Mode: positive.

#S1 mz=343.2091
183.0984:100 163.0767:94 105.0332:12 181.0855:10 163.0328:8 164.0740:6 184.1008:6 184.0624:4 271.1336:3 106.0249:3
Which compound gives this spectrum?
Composition C16H32NaO6+; not identified further. Elutes at 1.4 min.
Peaks: 105.0332 C7H5O+ | 163.0767 C10H11O2+ loss of C6H21NaO4 | 183.0984 C8H16NaO3+ loss of C8H16O3

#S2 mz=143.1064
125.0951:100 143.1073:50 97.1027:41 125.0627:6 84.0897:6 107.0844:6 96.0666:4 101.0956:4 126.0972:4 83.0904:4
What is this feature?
Ion C8H15O2+, likely [M+H]+ of C8H14O2; structure open. Elutes at 2.7 min.
Structure candidates for C8H14O2 [M+H]+, most likely first: CCCC1CCCC(=O)O1 0.29 | gamma-Octanolactone, CCCCC1CCC(=O)O1 0.12 | not listed 0.59
Peaks: 97.1027 C7H13+ loss of CH2O2 | 107.0844 C8H11+ loss of 2 H2O | 125.0951 C8H13O+ loss of H2O | 143.1073 C8H15O2+ precursor

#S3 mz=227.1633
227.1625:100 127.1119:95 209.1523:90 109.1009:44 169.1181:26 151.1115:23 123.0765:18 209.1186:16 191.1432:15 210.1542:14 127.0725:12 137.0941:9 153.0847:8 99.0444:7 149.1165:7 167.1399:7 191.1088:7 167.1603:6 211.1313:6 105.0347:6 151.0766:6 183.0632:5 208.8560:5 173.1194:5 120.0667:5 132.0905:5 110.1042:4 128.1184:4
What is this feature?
Composition C13H23O3+; not identified further. Elutes at 2.9 min.
Peaks: 99.0444 C5H7O2+ loss of C8H16O | 105.0347 C7H5O+ loss of C6H18O2 | 109.1009 C8H13+ loss of C5H10O3 | 127.1119 C8H15O+ loss of C5H8O2 | 149.1165 C7H17O3+ loss of C6H6 | 151.1115 C10H15O+ loss of C3H8O2 | 191.1432 C13H19O+ loss of 2 H2O | 209.1523 C13H21O2+ loss of H2O | 211.1313 C12H19O3+ loss of CH4 | 227.1625 C13H23O3+ precursor

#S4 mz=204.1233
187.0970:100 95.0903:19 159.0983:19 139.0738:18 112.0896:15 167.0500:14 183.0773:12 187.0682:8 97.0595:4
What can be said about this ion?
Ion C9H18NO4+, likely [M+NH4]+ of C9H14O4; structure open. Elutes at 2.4 min.
Peaks: 139.0738 C8H11O2+ loss of CH7NO2 | 187.0970 C9H15O4+ loss of NH3

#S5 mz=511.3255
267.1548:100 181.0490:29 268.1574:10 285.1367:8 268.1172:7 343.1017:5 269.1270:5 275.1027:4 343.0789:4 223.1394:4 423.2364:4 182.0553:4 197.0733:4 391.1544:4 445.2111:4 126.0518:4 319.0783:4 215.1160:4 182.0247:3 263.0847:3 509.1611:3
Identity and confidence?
Composition C26H48NaO8+; not identified further. Elutes at 3.0 min.
Peaks: 267.1548 C13H24NaO4+ | 423.2364 C21H36NaO7+ loss of C5H12O

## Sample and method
Sample origin: Homo sapiens
Instrument: maXis
Sample: method: reverse phase C18, positive ESI, maXis II; clinical group: deceased; treatment: decomposition of donor body outdoors; extract: 80% methanol; material: skin swab
Dataset: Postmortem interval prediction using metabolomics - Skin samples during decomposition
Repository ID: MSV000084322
